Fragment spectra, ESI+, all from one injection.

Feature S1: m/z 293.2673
strong (>30%): 98.0958 [C6H12N+] 124.1112 [C8H14N+] 138.1267 [C9H16N+] 153.1374 [C9H17N2+] 164.1421 [C11H18N+] 178.1577 [C12H20N+]
medium (5-30%): 139.1220 [C8H15N2+] 179.1528 [C11H19N2+] 193.1682 [C12H21N2+] 236.2104 [C14H26N3+ (loss of C3H7N)]
Annotation?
C17H33N4+; most likely C17H32N4 as [M+H]+. No structure assigned. RT = 74.3 min

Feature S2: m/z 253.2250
strong (>30%): 196.1682 [C12H22NO+ (loss of C3H7N)] 253.2256 [C15H29N2O+ (precursor)]
medium (5-30%): 98.0959 [C6H12N+] 108.9259 138.1268 [C9H16N+] 139.1108 [C9H15O+] 168.9829 178.1578 [C12H20N+ (loss of C3H9NO)] 235.2151 [C15H27N2+ (loss of H2O)] 236.1990 [C15H26NO+ (loss of NH3)]
Annotation?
Ion formula C15H29N2O+; adduct and structure open. RT = 77.2 min

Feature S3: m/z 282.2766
strong (>30%): 247.2402 [C18H31+ (loss of H2O + NH3)] 265.2506 [C18H33O+ (loss of NH3)] 282.2770 [C18H36NO+ (precursor)]
medium (5-30%): 95.0850 [C7H11+] 97.1006 [C7H13+] 111.1161 [C8H15+] 114.0906 [C6H12NO+] 135.1158 [C10H15+] 149.1314 [C11H17+] 199.1426
What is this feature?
Tentative: FA 18:1 amide (C18H35NO, [M+H]+). Compound class: fatty acid amide. RT = 75.8 min

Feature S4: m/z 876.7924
strong (>30%): 577.5143 [C37H69O4+] 603.5297 [C39H71O4+]
medium (5-30%): 95.0850 [C7H11+] 97.1006 [C7H13+] 109.1005 [C8H13+] 123.1160 [C9H15+] 239.2350 [C16H31O+] 265.2507 [C18H33O+] 575.4999 [C37H67O4+] 579.5269
Identity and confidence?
Level 3: TG 52:2 | C55H102O6 | [M+NH4]+. Only the total of carbons and double bonds is known. RT = 73.8 min

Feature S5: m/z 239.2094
strong (>30%): 182.1528 [C11H20NO+ (loss of C3H7N)] 239.2103 [C14H27N2O+ (precursor)]
medium (5-30%): 124.1114 [C8H14N+] 138.1269 [C9H16N+] 139.1109 [C9H15O+] 164.1423 [C11H18N+ (loss of C3H9NO)] 196.1684 [C12H22NO+ (loss of C2H5N)] 197.0396 221.1999 [C14H25N2+ (loss of H2O)] 222.1838 [C14H24NO+ (loss of NH3)]
Which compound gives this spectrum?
Ion formula C14H27N2O+; adduct and structure open. RT = 75.5 min

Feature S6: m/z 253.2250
strong (>30%): 98.0959 [C6H12N+] 138.1267 [C9H16N+] 139.1107 [C9H15O+] 178.1577 [C12H20N+ (loss of C3H9NO)] 196.1680 [C12H22NO+ (loss of C3H7N)] 253.2254 [C15H29N2O+ (precursor)]
medium (5-30%): 95.0850 [C7H11+] 108.9259 179.1417 [C12H19O+ (loss of C3H10N2)] 236.1989 [C15H26NO+ (loss of NH3)]
Best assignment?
Ion formula C15H29N2O+; adduct and structure open. RT = 74.0 min

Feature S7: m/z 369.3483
strong (>30%): 135.1157 [C10H15+] 147.1157 [C11H15+] 161.1313 [C12H17+] 369.3486 [C27H45+ (precursor)]
medium (5-30%): 95.0849 [C7H11+] 109.1005 [C8H13+] 123.1160 [C9H15+] 149.1313 [C11H17+] 175.1467 [C13H19+] 215.1776 [C16H23+]
What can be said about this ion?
Ion formula C27H45+; adduct and structure open. Class: Steroids and steroid derivatives. RT = 74.0 min

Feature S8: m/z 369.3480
strong (>30%): 135.1159 [C10H15+] 147.1158 [C11H15+] 161.1314 [C12H17+] 369.3488 [C27H45+ (precursor)]
medium (5-30%): 95.0850 [C7H11+] 109.1005 [C8H13+] 149.1314 [C11H17+] 175.1467 [C13H19+] 215.1780 [C16H23+] 259.2399 [C19H31+]
What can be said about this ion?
Ion formula C27H45+; adduct and structure open. Class: Steroids and steroid derivatives. RT = 76.1 min

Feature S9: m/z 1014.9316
strong (>30%): 95.0849 [C7H11+] 603.5301 [C39H71O4+] 713.6381 [C47H85O4+] 715.6537 [C47H87O4+]
medium (5-30%): 97.1007 [C7H13+] 109.1003 [C8H13+] 605.5454 [C39H73O4+] 631.5598 [C41H75O4+] 687.6217 [C45H83O4+] 689.6371 [C45H85O4+]
What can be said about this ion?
[M+NH4]+ of TG 62:3, C65H120O6 (rule-based lipid annotation). RT = 73.2 min

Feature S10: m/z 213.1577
strong (>30%): 98.0959 [C6H12N+] 153.1375 [C9H17N2+ (loss of C2H4O2)] 213.1579 [C11H21N2O2+ (precursor)]
medium (5-30%): 96.0803 [C6H10N+] 99.0799 [C6H11O+] 112.1114 [C7H14N+] 113.1066 [C6H13N2+] 138.1268 [C9H16N+ (loss of C2H5NO2)] 141.1264 [C9H17O+ (loss of C2H4N2O)]
weak (<5%): 101.0955
Best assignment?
Ion formula C11H21N2O2+; adduct and structure open. RT = 77.1 min

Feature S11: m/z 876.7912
strong (>30%): 577.5145 [C37H69O4+] 603.5298 [C39H71O4+]
medium (5-30%): 95.0850 [C7H11+] 97.1006 [C7H13+] 109.1005 [C8H13+] 123.1161 [C9H15+] 239.2351 [C16H31O+] 265.2508 [C18H33O+] 575.4996 [C37H67O4+] 579.5283
What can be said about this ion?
Lipid: TG 52:2 (C55H102O6, [M+NH4]+). RT = 72.8 min

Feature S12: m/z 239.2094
strong (>30%): 182.1527 [C11H20NO+ (loss of C3H7N)] 239.2102 [C14H27N2O+ (precursor)]
medium (5-30%): 124.1114 [C8H14N+] 138.1269 [C9H16N+] 139.1109 [C9H15O+] 164.1423 [C11H18N+ (loss of C3H9NO)] 196.1682 [C12H22NO+ (loss of C2H5N)] 197.0396 221.1998 [C14H25N2+ (loss of H2O)] 222.1837 [C14H24NO+ (loss of NH3)]
What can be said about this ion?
C14H27N2O+; most likely C14H26N2O as [M+H]+. No structure assigned. RT = 77.2 min

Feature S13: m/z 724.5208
strong (>30%): 266.2823 [C18H36N+] 361.2712 [C23H37O3+] 364.2586 [C18H39NO4P+]
medium (5-30%): 95.0850 [C7H11+] 119.0847 [C9H11+] 129.0539 [C6H9O3+] 133.1001 [C10H13+] 184.0715 [C5H15NO4P+] 203.1776 [C15H23+] 269.2249 [C20H29+]
Best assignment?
Ion formula C41H75NO7P+; adduct and structure open. Class: Glycerophospholipids. RT = 75.3 min

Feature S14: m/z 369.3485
strong (>30%): 369.3488 [C27H45+ (precursor)]
medium (5-30%): 95.0850 [C7H11+] 109.1005 [C8H13+] 135.1159 [C10H15+] 147.1157 [C11H15+] 149.1313 [C11H17+] 161.1313 [C12H17+] 175.1468 [C13H19+] 243.2089 [C18H27+] 259.2400 [C19H31+]
What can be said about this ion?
Ion formula C27H45+; adduct and structure open. Class: Steroids and steroid derivatives. RT = 73.0 min

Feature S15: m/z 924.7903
strong (>30%): 95.0850 [C7H11+] 109.1004 [C8H13+] 184.0719 [C9H12O4+•]
medium (5-30%): 91.0536 [C7H7+] 93.0692 [C7H9+] 105.0691 [C8H9+] 119.0847 [C9H11+] 121.1005 [C9H13+] 131.0846 [C10H11+] 133.1004 [C10H13+]
Which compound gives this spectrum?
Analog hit: TG 53:6 | [M+NH4]+ | delta +42.0470 | +C3H6. Formula C59H102O6, [M+NH4]+. Reads as C3H6 more (longer chain). The scaffold is a hypothesis. RT = 76.0 min

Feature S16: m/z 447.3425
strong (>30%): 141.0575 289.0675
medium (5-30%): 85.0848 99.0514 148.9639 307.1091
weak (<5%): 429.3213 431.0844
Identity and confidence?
Not annotated. RT = 73.2 min

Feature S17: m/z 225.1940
strong (>30%): 225.1944 [C13H25N2O+ (precursor)]
medium (5-30%): 124.1113 [C8H14N+] 125.0953 [C8H13O+] 168.1371 [C10H18NO+ (loss of C3H7N)] 182.1526 [C11H20NO+ (loss of C2H5N)] 207.1840 [C13H23N2+ (loss of H2O)] 208.1681 [C13H22NO+ (loss of NH3)]
weak (<5%): 139.1109 [C9H15O+ (loss of C4H10N2)] 150.1267 [C10H16N+ (loss of C3H9NO)] 164.1421 [C11H18N+ (loss of C2H7NO)]
Identity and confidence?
C13H25N2O+; most likely C13H24N2O as [M+H]+. No structure assigned. RT = 75.8 min

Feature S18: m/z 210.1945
strong (>30%): 138.1267 [C9H16N+ (loss of C3H8N2)] 153.1374 [C9H17N2+ (loss of C3H7N)]
medium (5-30%): 96.0804 [C6H10N+] 98.0958 [C6H12N+] 113.1066 [C6H13N2+ (loss of C6H11N)] 149.1190 150.0901 164.1053 193.1684 [C12H21N2+ (loss of NH3)] 210.1951 [C12H24N3+ (precursor)]
Identity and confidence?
C12H24N3+; most likely C12H23N3 as [M+H]+. No structure assigned. RT = 75.4 min

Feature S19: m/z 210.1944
strong (>30%): 98.0959 [C6H12N+] 138.1268 [C9H16N+ (loss of C3H8N2)] 153.1375 [C9H17N2+ (loss of C3H7N)]
medium (5-30%): 96.0802 [C6H10N+] 113.1066 [C6H13N2+ (loss of C6H11N)] 149.1185 150.0903 153.1091 193.1685 [C12H21N2+ (loss of NH3)] 210.1953 [C12H24N3+ (precursor)]
What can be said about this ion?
C12H24N3+; most likely C12H23N3 as [M+H]+. No structure assigned. RT = 77.2 min

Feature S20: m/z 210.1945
strong (>30%): 98.0958 [C6H12N+] 138.1267 [C9H16N+ (loss of C3H8N2)] 153.1374 [C9H17N2+ (loss of C3H7N)]
medium (5-30%): 113.1065 [C6H13N2+ (loss of C6H11N)] 148.1112 149.1187 150.0903 164.1056 193.1682 [C12H21N2+ (loss of NH3)] 210.1950 [C12H24N3+ (precursor)]
Best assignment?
C12H24N3+; most likely C12H23N3 as [M+H]+. No structure assigned. RT = 73.3 min

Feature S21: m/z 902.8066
strong (>30%): 601.5148 [C39H69O4+] 603.5297 [C39H71O4+] 605.5453 [C39H73O4+]
medium (5-30%): 95.0850 [C7H11+] 109.1005 [C8H13+] 121.1003 [C9H13+] 123.1160 [C9H15+] 265.2509 [C18H33O+] 577.5140 [C37H69O4+] 629.5450 [C41H73O4+]
Identity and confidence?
Level 3: TG 54:3 | C57H104O6 | [M+NH4]+. RT = 73.5 min

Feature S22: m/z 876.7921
strong (>30%): 577.5141 [C37H69O4+] 603.5292 [C39H71O4+]
medium (5-30%): 95.0849 [C7H11+] 109.1004 [C8H13+] 135.1156 [C10H15+] 184.0719 239.2352 [C16H31O+] 265.2506 [C18H33O+] 575.4990 [C37H67O4+] 579.5274
What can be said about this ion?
Lipid: TG 52:2 (C55H102O6, [M+NH4]+). RT = 74.9 min

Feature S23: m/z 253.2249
strong (>30%): 196.1681 [C12H22NO+ (loss of C3H7N)] 253.2256 [C15H29N2O+ (precursor)]
medium (5-30%): 98.0958 [C6H12N+] 108.9259 138.1268 [C9H16N+] 139.1107 [C9H15O+] 168.9828 178.1577 [C12H20N+ (loss of C3H9NO)] 235.2151 [C15H27N2+ (loss of H2O)] 236.1990 [C15H26NO+ (loss of NH3)]
Best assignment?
Ion formula C15H29N2O+; adduct and structure open. RT = 76.1 min

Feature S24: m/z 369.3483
strong (>30%): 369.3491 [C27H45+ (precursor)]
medium (5-30%): 95.0850 [C7H11+] 109.1006 [C8H13+] 135.1160 [C10H15+] 147.1159 [C11H15+] 149.1315 [C11H17+] 161.1314 [C12H17+] 175.1469 [C13H19+] 243.2089 [C18H27+] 259.2401 [C19H31+]
What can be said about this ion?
Ion formula C27H45+; adduct and structure open. Class: Steroids and steroid derivatives. RT = 75.0 min

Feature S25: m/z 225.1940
strong (>30%): 225.1944 [C13H25N2O+ (precursor)]
medium (5-30%): 124.1113 [C8H14N+] 125.0953 [C8H13O+] 168.1371 [C10H18NO+ (loss of C3H7N)] 182.1526 [C11H20NO+ (loss of C2H5N)] 207.1840 [C13H23N2+ (loss of H2O)] 208.1680 [C13H22NO+ (loss of NH3)]
weak (<5%): 122.0957 [C8H12N+] 150.1266 [C10H16N+ (loss of C3H9NO)] 164.1422 [C11H18N+ (loss of C2H7NO)]
Annotation?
C13H25N2O+; most likely C13H24N2O as [M+H]+. No structure assigned. RT = 77.0 min

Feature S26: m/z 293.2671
strong (>30%): 98.0959 [C6H12N+] 124.1113 [C8H14N+] 138.1268 [C9H16N+] 153.1375 [C9H17N2+] 164.1422 [C11H18N+] 178.1577 [C12H20N+] 221.1995 [C14H25N2+ (loss of C3H8N2)] 236.2104 [C14H26N3+ (loss of C3H7N)] 293.2694 [C17H33N4+ (precursor)]
medium (5-30%): 250.2259 [C15H28N3+ (loss of C2H5N)]
Which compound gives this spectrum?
C17H33N4+; most likely C17H32N4 as [M+H]+. No structure assigned. RT = 75.3 min

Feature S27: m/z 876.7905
strong (>30%): 577.5142 [C37H69O4+] 603.5291 [C39H71O4+]
medium (5-30%): 95.0849 [C7H11+] 97.1005 [C7H13+] 109.1005 [C8H13+] 135.1158 [C10H15+] 184.0720 265.2507 [C18H33O+] 575.4987 [C37H67O4+] 579.5284 [C37H71O4+]
Best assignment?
Level 3: TG 52:2 | C55H102O6 | [M+NH4]+. Only the total of carbons and double bonds is known. RT = 76.0 min

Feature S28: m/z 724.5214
strong (>30%): 266.2819 [C18H36N+] 361.2710 [C23H37O3+] 364.2586 [C18H39NO4P+]
medium (5-30%): 91.0536 [C7H7+] 95.0849 [C7H11+] 119.0847 [C9H11+] 129.0536 [C6H9O3+] 131.0846 [C10H11+] 133.1001 [C10H13+] 203.1776 [C15H23+]
Annotation?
Ion formula C41H75NO7P+; adduct and structure open. Class: Glycerophospholipids. RT = 76.4 min

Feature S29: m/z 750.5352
strong (>30%): 184.0720 [C5H15NO4P+] 387.2865 [C25H39O3+]
medium (5-30%): 91.0537 [C7H7+] 95.0848 [C7H11+] 107.0847 [C8H11+] 119.0849 [C9H11+] 121.1003 [C9H13+] 266.2821 [C18H36N+] 361.2711 [C23H37O3+] 364.2585 [C18H39NO4P+]
Best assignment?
Ion formula C43H77NO7P+; adduct and structure open. Class: Glycerophospholipids. RT = 76.2 min

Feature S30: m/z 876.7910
strong (>30%): 184.0720 577.5140 [C37H69O4+] 603.5300 [C39H71O4+]
medium (5-30%): 95.0850 [C7H11+] 109.1006 [C8H13+] 123.1160 [C9H15+] 135.1160 [C10H15+] 265.2507 [C18H33O+] 575.4997 [C37H67O4+] 579.5293 [C37H71O4+]
What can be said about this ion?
Lipid: TG 52:2 (C55H102O6, [M+NH4]+). RT = 77.1 min

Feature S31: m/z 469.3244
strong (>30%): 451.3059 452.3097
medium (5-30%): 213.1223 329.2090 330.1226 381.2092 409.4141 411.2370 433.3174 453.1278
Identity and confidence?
No annotation. RT = 76.9 min

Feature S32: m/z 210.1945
strong (>30%): 98.0959 [C6H12N+] 138.1268 [C9H16N+ (loss of C3H8N2)] 153.1375 [C9H17N2+ (loss of C3H7N)]
medium (5-30%): 113.1066 [C6H13N2+ (loss of C6H11N)] 148.1110 149.1191 150.0901 164.1060 193.1685 [C12H21N2+ (loss of NH3)] 210.1951 [C12H24N3+ (precursor)]
Which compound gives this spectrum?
C12H24N3+; most likely C12H23N3 as [M+H]+. No structure assigned. RT = 74.3 min

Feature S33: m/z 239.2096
strong (>30%): 182.1525 [C11H20NO+ (loss of C3H7N)] 239.2100 [C14H27N2O+ (precursor)]
medium (5-30%): 124.1113 [C8H14N+] 138.1268 [C9H16N+] 139.1108 [C9H15O+] 164.1421 [C11H18N+ (loss of C3H9NO)] 196.1680 [C12H22NO+ (loss of C2H5N)] 197.0394 221.1996 [C14H25N2+ (loss of H2O)] 222.1836 [C14H24NO+ (loss of NH3)]
Identity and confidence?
C14H27N2O+; most likely C14H26N2O as [M+H]+. No structure assigned. RT = 73.3 min

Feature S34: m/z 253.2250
strong (>30%): 196.1681 [C12H22NO+ (loss of C3H7N)] 253.2256 [C15H29N2O+ (precursor)]
medium (5-30%): 98.0959 [C6H12N+] 108.9259 138.1268 [C9H16N+] 139.1108 [C9H15O+] 168.9828 178.1577 [C12H20N+ (loss of C3H9NO)] 235.2150 [C15H27N2+ (loss of H2O)] 236.1990 [C15H26NO+ (loss of NH3)]
Identity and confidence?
Ion formula C15H29N2O+; adduct and structure open. RT = 75.1 min

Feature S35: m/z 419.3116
strong (>30%): 149.0221 [C8H5O3+]
medium (5-30%): 100.1114 101.1148 107.0850 [C8H11+] 123.0793 [C8H11O+] 223.8416 360.8365 361.0131
weak (<5%): 93.9609 192.0130
What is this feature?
C26H43O4+; most likely C26H42O4 as [M+H]+. No structure assigned. Class: Benzene and substituted derivatives. RT = 76.5 min.
Chance of each structure for C26H42O4 [M+H]+: Diisononyl phthalate, CC(C)CCCCCCOC(=O)c1ccccc1C(=O)OCCCCCCC(C)C 0.30; Octyl decyl phthalate, CCCCCCCCCCOC(=O)c1ccccc1C(=O)OCCCCCCCC 0.04; Dinonyl phthalate, CCCCCCCCCOC(=O)c1ccccc1C(=O)OCCCCCCCCC 0.03; other 0.63

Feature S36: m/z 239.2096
strong (>30%): 125.0954 [C8H13O+] 139.1109 [C9H15O+] 182.1527 [C11H20NO+ (loss of C3H7N)] 222.1838 [C14H24NO+ (loss of NH3)] 239.2103 [C14H27N2O+ (precursor)]
medium (5-30%): 98.0959 [C6H12N+] 116.9674 124.1114 [C8H14N+] 164.1423 [C11H18N+ (loss of C3H9NO)] 196.1683 [C12H22NO+ (loss of C2H5N)]
Which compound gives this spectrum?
C14H27N2O+; most likely C14H26N2O as [M+H]+. No structure assigned. RT = 74.4 min

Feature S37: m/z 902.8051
strong (>30%): 184.0719 601.5133 [C39H69O4+] 603.5291 [C39H71O4+] 605.5429
medium (5-30%): 95.0850 [C7H11+] 109.1005 [C8H13+] 121.1003 [C9H13+] 123.1161 [C9H15+] 265.2507 [C18H33O+] 629.5439 [C41H73O4+]
Which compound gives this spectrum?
triacylglycerol; TG 54:3; C57H104O6; [M+NH4]+. Sum composition; the individual chains are not resolved. RT = 76.9 min

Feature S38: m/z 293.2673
strong (>30%): 124.1114 [C8H14N+] 138.1269 [C9H16N+] 153.1376 [C9H17N2+] 164.1422 [C11H18N+] 178.1579 [C12H20N+] 221.1997 [C14H25N2+ (loss of C3H8N2)] 236.2105 [C14H26N3+ (loss of C3H7N)] 293.2691 [C17H33N4+ (precursor)]
medium (5-30%): 98.0959 [C6H12N+] 250.2260 [C15H28N3+ (loss of C2H5N)]
Annotation?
C17H33N4+; most likely C17H32N4 as [M+H]+. No structure assigned. RT = 76.3 min

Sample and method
Species: Mus musculus
Preparation in this study: Modified Folch chloroform-methanol-water extraction; lipid layer in methanol; nanoUPLC HSS T3 column, 90 min gradient; Velos Orbitrap, HCD and CID, positive mode.
Material: lung
Strain: C57BL/6J
Method: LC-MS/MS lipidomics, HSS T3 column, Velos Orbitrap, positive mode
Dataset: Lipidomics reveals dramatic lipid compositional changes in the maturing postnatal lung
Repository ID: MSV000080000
